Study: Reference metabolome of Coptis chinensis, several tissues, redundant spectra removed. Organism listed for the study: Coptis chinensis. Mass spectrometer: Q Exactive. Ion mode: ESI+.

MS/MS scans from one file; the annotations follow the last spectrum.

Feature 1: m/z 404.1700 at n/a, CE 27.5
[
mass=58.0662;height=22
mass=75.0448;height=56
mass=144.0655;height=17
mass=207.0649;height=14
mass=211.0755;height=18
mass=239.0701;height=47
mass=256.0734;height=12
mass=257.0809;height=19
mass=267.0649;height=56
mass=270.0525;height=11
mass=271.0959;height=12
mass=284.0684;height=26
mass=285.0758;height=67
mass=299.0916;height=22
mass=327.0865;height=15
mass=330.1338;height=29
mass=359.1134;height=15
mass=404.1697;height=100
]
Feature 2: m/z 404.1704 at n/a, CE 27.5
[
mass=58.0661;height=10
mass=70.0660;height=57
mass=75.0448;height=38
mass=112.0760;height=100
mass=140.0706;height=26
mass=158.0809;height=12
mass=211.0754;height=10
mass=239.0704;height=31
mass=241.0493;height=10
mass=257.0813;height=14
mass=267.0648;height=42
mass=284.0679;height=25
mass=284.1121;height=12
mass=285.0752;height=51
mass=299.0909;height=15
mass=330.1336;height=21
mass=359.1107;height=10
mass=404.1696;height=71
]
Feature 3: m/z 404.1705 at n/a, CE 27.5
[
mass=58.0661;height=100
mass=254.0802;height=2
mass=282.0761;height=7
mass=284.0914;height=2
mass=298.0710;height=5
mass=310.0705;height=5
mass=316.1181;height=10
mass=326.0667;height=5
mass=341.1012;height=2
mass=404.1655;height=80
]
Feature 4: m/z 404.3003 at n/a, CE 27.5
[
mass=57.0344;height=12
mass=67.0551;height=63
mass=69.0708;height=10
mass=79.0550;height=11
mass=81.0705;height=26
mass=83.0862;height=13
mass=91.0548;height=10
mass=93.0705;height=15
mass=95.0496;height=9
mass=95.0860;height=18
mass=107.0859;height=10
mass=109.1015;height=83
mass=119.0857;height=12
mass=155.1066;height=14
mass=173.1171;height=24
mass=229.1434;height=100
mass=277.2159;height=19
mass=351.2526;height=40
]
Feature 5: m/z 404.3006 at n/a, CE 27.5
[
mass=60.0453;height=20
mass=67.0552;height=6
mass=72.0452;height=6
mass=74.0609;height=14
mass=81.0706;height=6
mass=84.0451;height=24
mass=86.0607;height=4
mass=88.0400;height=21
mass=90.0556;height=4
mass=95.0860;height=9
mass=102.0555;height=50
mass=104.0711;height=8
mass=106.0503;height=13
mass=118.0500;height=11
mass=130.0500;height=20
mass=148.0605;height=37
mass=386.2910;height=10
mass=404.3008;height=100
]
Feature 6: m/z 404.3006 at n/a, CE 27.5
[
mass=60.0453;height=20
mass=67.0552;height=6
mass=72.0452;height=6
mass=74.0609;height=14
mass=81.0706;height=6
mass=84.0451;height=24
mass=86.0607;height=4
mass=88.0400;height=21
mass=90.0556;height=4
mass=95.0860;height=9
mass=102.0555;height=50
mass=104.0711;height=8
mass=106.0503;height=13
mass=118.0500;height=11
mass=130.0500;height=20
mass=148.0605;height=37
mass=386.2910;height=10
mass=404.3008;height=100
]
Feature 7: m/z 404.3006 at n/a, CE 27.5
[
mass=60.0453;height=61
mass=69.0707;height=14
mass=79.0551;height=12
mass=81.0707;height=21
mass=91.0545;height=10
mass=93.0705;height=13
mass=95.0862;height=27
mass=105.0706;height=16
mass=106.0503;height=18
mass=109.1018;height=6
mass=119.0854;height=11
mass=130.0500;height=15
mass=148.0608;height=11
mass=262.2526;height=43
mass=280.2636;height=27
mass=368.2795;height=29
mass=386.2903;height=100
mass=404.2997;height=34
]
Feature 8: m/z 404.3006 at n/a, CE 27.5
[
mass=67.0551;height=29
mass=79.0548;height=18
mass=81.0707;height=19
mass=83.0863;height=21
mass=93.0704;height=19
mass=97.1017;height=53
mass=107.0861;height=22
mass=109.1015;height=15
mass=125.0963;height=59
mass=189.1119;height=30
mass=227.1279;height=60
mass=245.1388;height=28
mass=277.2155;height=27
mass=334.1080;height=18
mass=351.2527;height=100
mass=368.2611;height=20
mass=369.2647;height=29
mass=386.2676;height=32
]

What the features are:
1 (404.1700): Ion formula C21H26NO7+; adduct and structure open.
Peaks:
  404.1697 C21H26NO7+ (precursor)
  359.1134 C19H19O7+
  330.1338 C18H20NO5+
  327.0865 C18H15O6+
  299.0916 C17H15O5+
  285.0758 C16H13O5+
  284.0684 C16H12O5+•
  271.0959 C16H15O4+
  270.0525 C15H10O5+•
  257.0809 C15H13O4+
  256.0734 C15H12O4+•
  239.0701 C15H11O3+
  211.0755 C14H11O2+
  207.0649 C11H11O4+
  144.0655 C6H10NO3+
  75.0448 C3H7O2+
  58.0662 C3H8N+
2 (404.1704): Ion formula C21H26NO7+; adduct and structure open.
Peaks:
  404.1696 C21H26NO7+ (precursor)
  330.1336 C18H20NO5+
  299.0909 C17H15O5+
  285.0752 C16H13O5+
  284.1121 C13H18NO6+
  284.0679 C16H12O5+•
  257.0813 C15H13O4+
  241.0493 C14H9O4+
  239.0704 C15H11O3+
  211.0754 C14H11O2+
  158.0809 C7H12NO3+
  140.0706 C7H10NO2+
  112.0760 C6H10NO+
  75.0448 C3H7O2+
  70.0660 C4H8N+
  58.0661 C3H8N+
3 (404.1705): Unassigned.
4 (404.3003): C21H42NO6+; most likely C21H38O6 as [M+NH4]+. No structure assigned.
Peaks:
  351.2526 C21H35O4+
  277.2159 C18H29O2+
  229.1434 C12H21O4+
  173.1171 C9H17O3+
  155.1066 C9H15O2+
  119.0857 C9H11+
  109.1015 C8H13+
  107.0859 C8H11+
  95.0860 C7H11+
  95.0496 C6H7O+
  93.0705 C7H9+
  91.0548 C7H7+
  83.0862 C6H11+
  81.0705 C6H9+
  79.0550 C6H7+
  69.0708 C5H9+
  67.0551 C5H7+
  57.0344 C3H5O+
5 (404.3006): C21H42NO6+; most likely C21H41NO6 as [M+H]+. No structure assigned.
Peaks:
  404.3008 C21H42NO6+ (precursor)
  386.2910 C21H40NO5+
  148.0605 C5H10NO4+
  130.0500 C5H8NO3+
  118.0500 C4H8NO3+
  106.0503 C3H8NO3+
  104.0711 C4H10NO2+
  102.0555 C4H8NO2+
  95.0860 C7H11+
  90.0556 C3H8NO2+
  88.0400 C3H6NO2+
  86.0607 C4H8NO+
  84.0451 C4H6NO+
  81.0706 C6H9+
  74.0609 C3H8NO+
  72.0452 C3H6NO+
  67.0552 C5H7+
  60.0453 C2H6NO+
6 (404.3006): C21H42NO6+; most likely C21H41NO6 as [M+H]+. No structure assigned.
Peaks:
  404.3008 C21H42NO6+ (precursor)
  386.2910 C21H40NO5+
  148.0605 C5H10NO4+
  130.0500 C5H8NO3+
  118.0500 C4H8NO3+
  106.0503 C3H8NO3+
  104.0711 C4H10NO2+
  102.0555 C4H8NO2+
  95.0860 C7H11+
  90.0556 C3H8NO2+
  88.0400 C3H6NO2+
  86.0607 C4H8NO+
  84.0451 C4H6NO+
  81.0706 C6H9+
  74.0609 C3H8NO+
  72.0452 C3H6NO+
  67.0552 C5H7+
  60.0453 C2H6NO+
7 (404.3006): C21H42NO6+; most likely C21H41NO6 as [M+H]+. No structure assigned.
Candidates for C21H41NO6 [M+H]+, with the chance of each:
  5% Mycestericin B, CCCCCCC(O)CCCCCCC=CCC(O)C(O)C(N)(CO)C(=O)O
  4% CCCCCCCCCCCCC(O)C=CC(O)C(N)COC(=O)C(O)CO (in silico)
  91% none of these
Peaks:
  404.2997 C21H42NO6+ (precursor)
  386.2903 C21H40NO5+
  368.2795 C21H38NO4+
  280.2636 C18H34NO+
  262.2526 C18H32N+
  148.0608 C5H10NO4+
  130.0500 C5H8NO3+
  119.0854 C9H11+
  109.1018 C8H13+
  106.0503 C3H8NO3+
  105.0706 C8H9+
  95.0862 C7H11+
  93.0705 C7H9+
  91.0545 C7H7+
  81.0707 C6H9+
  79.0551 C6H7+
  69.0707 C5H9+
  60.0453 C2H6NO+
8 (404.3006): C21H42NO6+; most likely C21H38O6 as [M+NH4]+. No structure assigned.
Peaks:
  369.2647 C21H37O5+
  351.2527 C21H35O4+
  277.2155 C18H29O2+
  245.1388 C12H21O5+
  189.1119 C9H17O4+
  125.0963 C8H13O+
  109.1015 C8H13+
  107.0861 C8H11+
  97.1017 C7H13+
  93.0704 C7H9+
  83.0863 C6H11+
  81.0707 C6H9+
  79.0548 C6H7+
  67.0551 C5H7+
